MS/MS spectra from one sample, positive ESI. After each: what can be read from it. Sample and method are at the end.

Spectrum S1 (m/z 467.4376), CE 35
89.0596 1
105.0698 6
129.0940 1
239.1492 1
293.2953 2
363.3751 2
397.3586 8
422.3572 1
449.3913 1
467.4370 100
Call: Likely formula C32H55N2 ([M]+, ion C32H55N2+). Class: Azoles. RT 165 s.
Ranked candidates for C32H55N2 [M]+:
- CCCCCCCCCCCCCCCCc1n(CCCCC)cc[n+]1CCc1ccccc1 (in silico), p=0.21
- none of these, p=0.79
Annotated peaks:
- m/z 105.0698 C8H9+
- m/z 293.2953 C19H37N2+ (C13H18 lost)
- m/z 363.3751 C24H47N2+ (C8H8 lost)
- m/z 397.3586 C27H45N2+ (C5H10 lost)
- m/z 467.4370 C32H55N2+ (precursor)

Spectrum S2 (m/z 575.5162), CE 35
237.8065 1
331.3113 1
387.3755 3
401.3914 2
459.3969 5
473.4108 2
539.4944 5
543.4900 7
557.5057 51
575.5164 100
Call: Ion formula probably C36H67N2O3+. RT 167 s.
Annotated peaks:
- m/z 539.4944 C36H63N2O+ (2 H2O lost)
- m/z 543.4900 C35H63N2O2+ (CH4O lost)
- m/z 557.5057 C36H65N2O2+ (H2O lost)
- m/z 575.5164 C36H67N2O3+ (precursor)

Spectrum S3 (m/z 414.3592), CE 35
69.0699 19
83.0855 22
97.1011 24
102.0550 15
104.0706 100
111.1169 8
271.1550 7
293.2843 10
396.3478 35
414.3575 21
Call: Ion formula C24H48NO4+; adduct and structure open. Class: Carboxylic acids and derivatives. RT 168 s.
Annotated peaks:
- m/z 69.0699 C5H9+
- m/z 83.0855 C6H11+
- m/z 97.1011 C7H13+
- m/z 102.0550 C4H8NO2+
- m/z 104.0706 C4H10NO2+
- m/z 111.1169 C8H15+
- m/z 293.2843 C20H37O+ (C4H11NO3 lost)
- m/z 396.3478 C24H46NO3+ (H2O lost)
- m/z 414.3575 C24H48NO4+ (precursor)

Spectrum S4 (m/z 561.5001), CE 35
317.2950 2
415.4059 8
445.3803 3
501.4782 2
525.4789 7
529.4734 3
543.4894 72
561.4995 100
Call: Likely formula C35H64N2O3 ([M+H]+, ion C35H65N2O3+). RT 168 s.
Ranked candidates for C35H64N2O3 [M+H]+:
- CCCCCCCCCCCCC(O)C1CCC(C(O)CCCCCCCCCCCCCc2ncccn2)O1 (in silico), p=0.10
- CCCCCCCCCCCCCC(O)C1CCC(C(O)CCCCCCCCCCCCc2ncccn2)O1 (in silico), p=0.03
- none of these, p=0.87
Annotated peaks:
- m/z 415.4059 C28H51N2+ (C7H14O3 lost)
- m/z 445.3803 C28H49N2O2+ (C7H16O lost)
- m/z 525.4789 C35H61N2O+ (2 H2O lost)
- m/z 529.4734 C34H61N2O2+ (CH4O lost)
- m/z 543.4894 C35H63N2O2+ (H2O lost)
- m/z 561.4995 C35H65N2O3+ (precursor)

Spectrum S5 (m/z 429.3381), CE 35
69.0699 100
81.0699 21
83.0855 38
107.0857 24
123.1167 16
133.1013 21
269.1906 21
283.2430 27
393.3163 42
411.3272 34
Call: Ion formula C28H45O3+; adduct and structure open. RT 169 s.
Annotated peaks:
- m/z 69.0699 C5H9+
- m/z 81.0699 C6H9+
- m/z 83.0855 C6H11+
- m/z 107.0857 C8H11+
- m/z 123.1167 C9H15+
- m/z 269.1906 C19H25O+ (C9H20O2 lost)
- m/z 283.2430 C21H31+ (C7H14O3 lost)
- m/z 393.3163 C28H41O+ (2 H2O lost)
- m/z 411.3272 C28H43O2+ (H2O lost)

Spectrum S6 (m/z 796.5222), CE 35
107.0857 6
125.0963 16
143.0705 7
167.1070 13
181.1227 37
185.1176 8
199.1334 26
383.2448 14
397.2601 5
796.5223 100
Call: Ion formula C43H74NO12+; adduct and structure open. Class: Macrolides and analogues. RT 170 s.
Annotated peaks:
- m/z 107.0857 C8H11+
- m/z 125.0963 C8H13O+
- m/z 143.0705 C7H11O3+
- m/z 167.1070 C10H15O2+
- m/z 181.1227 C11H17O2+
- m/z 185.1176 C10H17O3+
- m/z 199.1334 C11H19O3+
- m/z 383.2448 C24H33NO3+•
- m/z 397.2601 C22H37O6+
- m/z 796.5223 C43H74NO12+ (precursor)

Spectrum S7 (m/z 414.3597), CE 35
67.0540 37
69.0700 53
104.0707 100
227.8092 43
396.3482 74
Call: Ion formula C24H48NO4+; adduct and structure open. RT 171 s.
Annotated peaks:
- m/z 67.0540 C5H7+
- m/z 69.0700 C5H9+
- m/z 104.0707 C4H10NO2+
- m/z 396.3482 C24H46NO3+ (H2O lost)

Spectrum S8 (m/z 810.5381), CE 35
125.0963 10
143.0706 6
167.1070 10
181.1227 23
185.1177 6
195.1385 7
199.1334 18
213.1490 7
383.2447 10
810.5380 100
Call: Ion formula C44H76NO12+; adduct and structure open. Class: Carboxylic acids and derivatives. RT 172 s.
Annotated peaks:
- m/z 125.0963 C8H13O+
- m/z 143.0706 C7H11O3+
- m/z 167.1070 C10H15O2+
- m/z 181.1227 C11H17O2+
- m/z 185.1177 C10H17O3+
- m/z 195.1385 C12H19O2+
- m/z 199.1334 C11H19O3+
- m/z 213.1490 C12H21O3+
- m/z 383.2447 C24H33NO3+•
- m/z 810.5380 C44H76NO12+ (precursor)

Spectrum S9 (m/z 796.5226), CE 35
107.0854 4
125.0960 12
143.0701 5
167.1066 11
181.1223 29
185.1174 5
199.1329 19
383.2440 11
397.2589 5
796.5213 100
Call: Tentative: Trinactin (C43H70O12, [M+NH4]+), CCC1CC2CCC(O2)C(C)C(=O)OC(CC)CC2CCC(O2)C(C)C(=O)OC(CC)CC2CCC(O2)C(C)C(=O)OC(C)CC2CCC(O2)C(C)C(=O)O1, or a close isomer. Class: Phenylpropanoids and polyketides > Macrolides and analogues. RT 173 s.
Annotated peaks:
- m/z 107.0854 C8H11+
- m/z 125.0960 C8H13O+
- m/z 143.0701 C7H11O3+
- m/z 167.1066 C10H15O2+
- m/z 181.1223 C11H17O2+
- m/z 185.1174 C10H17O3+
- m/z 199.1329 C11H19O3+
- m/z 383.2440 C21H35O6+
- m/z 397.2589 C22H37O6+
- m/z 796.5213 C43H74NO12+ (precursor)

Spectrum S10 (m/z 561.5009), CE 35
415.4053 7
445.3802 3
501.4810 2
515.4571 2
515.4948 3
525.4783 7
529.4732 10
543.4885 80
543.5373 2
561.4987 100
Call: Ion formula probably C35H65N2O3+. RT 173 s.
Ranked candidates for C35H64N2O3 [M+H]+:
- CCCCCCCCCCCCC(O)C1CCC(C(O)CCCCCCCCCCCCCc2ncccn2)O1 (in silico), p=0.10
- CCCCCCCCCCCCCC(O)C1CCC(C(O)CCCCCCCCCCCCc2ncccn2)O1 (in silico), p=0.03
- none of these, p=0.87
Annotated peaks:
- m/z 415.4053 C28H51N2+ (C7H14O3 lost)
- m/z 525.4783 C35H61N2O+ (2 H2O lost)
- m/z 529.4732 C34H61N2O2+ (CH4O lost)
- m/z 543.4885 C35H63N2O2+ (H2O lost)
- m/z 561.4987 C35H65N2O3+ (precursor)

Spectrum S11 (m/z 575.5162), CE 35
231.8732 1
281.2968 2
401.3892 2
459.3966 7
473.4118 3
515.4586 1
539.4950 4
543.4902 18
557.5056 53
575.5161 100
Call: Ion formula probably C36H67N2O3+. RT 174 s.
Annotated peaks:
- m/z 459.3966 C29H51N2O2+ (C7H16O lost)
- m/z 473.4118 C30H53N2O2+ (C6H14O lost)
- m/z 539.4950 C36H63N2O+ (2 H2O lost)
- m/z 543.4902 C35H63N2O2+ (CH4O lost)
- m/z 557.5056 C36H65N2O2+ (H2O lost)
- m/z 575.5161 C36H67N2O3+ (precursor)

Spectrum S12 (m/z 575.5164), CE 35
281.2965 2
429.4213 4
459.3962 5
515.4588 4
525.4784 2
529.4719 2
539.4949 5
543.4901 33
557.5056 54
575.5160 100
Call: Ion formula probably C36H67N2O3+. RT 177 s.
Annotated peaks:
- m/z 429.4213 C29H53N2+ (C7H14O3 lost)
- m/z 459.3962 C29H51N2O2+ (C7H16O lost)
- m/z 515.4588 C33H59N2O2+ (C3H8O lost)
- m/z 529.4719 C34H61N2O2+ (C2H6O lost)
- m/z 539.4949 C36H63N2O+ (2 H2O lost)
- m/z 543.4901 C35H63N2O2+ (CH4O lost)
- m/z 557.5056 C36H65N2O2+ (H2O lost)
- m/z 575.5160 C36H67N2O3+ (precursor)

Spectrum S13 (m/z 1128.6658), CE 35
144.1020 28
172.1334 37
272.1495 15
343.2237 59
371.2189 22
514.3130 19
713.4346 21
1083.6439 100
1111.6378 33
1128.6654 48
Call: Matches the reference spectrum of valinomycin. Formula C54H90N6O18, ion [M+NH4]+, structure CC1OC(=O)C(C(C)C)N=C(O)C(C(C)C)OC(=O)C(C(C)C)N=C(O)C(C)OC(=O)C(C(C)C)N=C(O)C(C(C)C)OC(=O)C(C(C)C)N=C(O)C(C)OC(=O)C(C(C)C)N=C(O)C(C(C)C)OC(=O)C(C(C)C)N=C1O. Belongs to Organic acids and derivatives / Peptidomimetics. RT 180 s.
Annotated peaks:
- m/z 144.1020 C7H14NO2+
- m/z 172.1334 C9H18NO2+
- m/z 272.1495 C13H22NO5+
- m/z 1083.6439 C53H91N6O17+ (CH3NO lost)
- m/z 1111.6378 C54H91N6O18+ (NH3 lost)
- m/z 1128.6654 C54H94N7O18+ (precursor)

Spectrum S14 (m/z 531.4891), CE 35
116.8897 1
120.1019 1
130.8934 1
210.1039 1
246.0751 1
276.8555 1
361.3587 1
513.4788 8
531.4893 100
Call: Ion formula probably C34H63N2O2+. RT 181 s.
Annotated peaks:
- m/z 120.1019 C5H14NO2+
- m/z 361.3587 C24H45N2+ (C10H18O2 lost)
- m/z 513.4788 C34H61N2O+ (H2O lost)
- m/z 531.4893 C34H63N2O2+ (precursor)

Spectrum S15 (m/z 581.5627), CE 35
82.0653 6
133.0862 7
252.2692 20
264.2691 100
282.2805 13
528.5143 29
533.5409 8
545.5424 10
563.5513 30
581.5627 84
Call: Likely formula C36H69NO3 ([M+NH4]+, ion C36H73N2O3+). Class: Sphingolipids. RT 184 s.
Annotated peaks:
- m/z 82.0653 C5H8N+
- m/z 252.2692 C17H34N+
- m/z 264.2691 C18H34N+
- m/z 282.2805 C18H36NO+
- m/z 528.5143 C36H66NO+ (2 H2O + NH3 lost)
- m/z 533.5409 C35H69N2O+ (CH4O2 lost)
- m/z 545.5424 C36H69N2O+ (2 H2O lost)
- m/z 563.5513 C36H71N2O2+ (H2O lost)
- m/z 581.5627 C36H73N2O3+ (precursor)

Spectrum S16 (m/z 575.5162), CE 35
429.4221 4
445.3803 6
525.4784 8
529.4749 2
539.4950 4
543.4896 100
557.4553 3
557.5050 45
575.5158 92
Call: Ion C36H67N2O3+; neutral C36H66N2O3, RDBE 5; structure open. RT 184 s.
Annotated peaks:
- m/z 429.4221 C29H53N2+ (C7H14O3 lost)
- m/z 445.3803 C28H49N2O2+ (C8H18O lost)
- m/z 525.4784 C35H61N2O+ (CH6O2 lost)
- m/z 539.4950 C36H63N2O+ (2 H2O lost)
- m/z 543.4896 C35H63N2O2+ (CH4O lost)
- m/z 557.5050 C36H65N2O2+ (H2O lost)
- m/z 575.5158 C36H67N2O3+ (precursor)

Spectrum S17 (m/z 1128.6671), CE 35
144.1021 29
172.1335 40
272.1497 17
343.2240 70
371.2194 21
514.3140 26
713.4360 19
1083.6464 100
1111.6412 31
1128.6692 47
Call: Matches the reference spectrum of valinomycin. Formula C54H90N6O18, ion [M+NH4]+, structure CC1OC(=O)C(C(C)C)N=C(O)C(C(C)C)OC(=O)C(C(C)C)N=C(O)C(C)OC(=O)C(C(C)C)N=C(O)C(C(C)C)OC(=O)C(C(C)C)N=C(O)C(C)OC(=O)C(C(C)C)N=C(O)C(C(C)C)OC(=O)C(C(C)C)N=C1O. Belongs to Organic acids and derivatives / Peptidomimetics. RT 186 s.
Annotated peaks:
- m/z 144.1021 C7H14NO2+
- m/z 172.1335 C9H18NO2+
- m/z 272.1497 C13H22NO5+
- m/z 1083.6464 C53H91N6O17+ (CH3NO lost)
- m/z 1111.6412 C54H91N6O18+ (NH3 lost)
- m/z 1128.6692 C54H94N7O18+ (precursor)

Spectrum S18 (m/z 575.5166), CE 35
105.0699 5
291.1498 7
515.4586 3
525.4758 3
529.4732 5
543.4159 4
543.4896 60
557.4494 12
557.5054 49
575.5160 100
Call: Ion C36H67N2O3+; neutral C36H66N2O3, RDBE 5; structure open. RT 188 s.
Annotated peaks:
- m/z 105.0699 C8H9+
- m/z 515.4586 C33H59N2O2+ (C3H8O lost)
- m/z 529.4732 C34H61N2O2+ (C2H6O lost)
- m/z 543.4896 C35H63N2O2+ (CH4O lost)
- m/z 557.5054 C36H65N2O2+ (H2O lost)
- m/z 575.5160 C36H67N2O3+ (precursor)

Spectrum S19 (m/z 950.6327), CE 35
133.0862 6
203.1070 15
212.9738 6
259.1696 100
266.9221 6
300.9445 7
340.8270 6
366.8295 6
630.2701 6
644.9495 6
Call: No confident match or formula. RT 189 s.

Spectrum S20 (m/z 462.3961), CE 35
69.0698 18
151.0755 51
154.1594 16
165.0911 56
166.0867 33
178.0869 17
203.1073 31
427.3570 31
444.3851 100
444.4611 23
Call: Ion formula probably C29H52NO3+. RT 189 s.
Annotated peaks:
- m/z 69.0698 C5H9+
- m/z 151.0755 C9H11O2+
- m/z 154.1594 C10H20N+
- m/z 165.0911 C10H13O2+
- m/z 166.0867 C9H12NO2+
- m/z 178.0869 C10H12NO2+
- m/z 203.1073 C13H15O2+
- m/z 427.3570 C29H47O2+ (H2O + NH3 lost)
- m/z 444.3851 C29H50NO2+ (H2O lost)

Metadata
Organism: Homo sapiens
Instrument: Obitrap ID-X Tribrid
Method: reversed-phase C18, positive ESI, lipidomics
Time: 219 days post-mortem
Material: tibial bone
Decomposition stage: Skeletonised
Clinical group: deceased body donor
Dataset: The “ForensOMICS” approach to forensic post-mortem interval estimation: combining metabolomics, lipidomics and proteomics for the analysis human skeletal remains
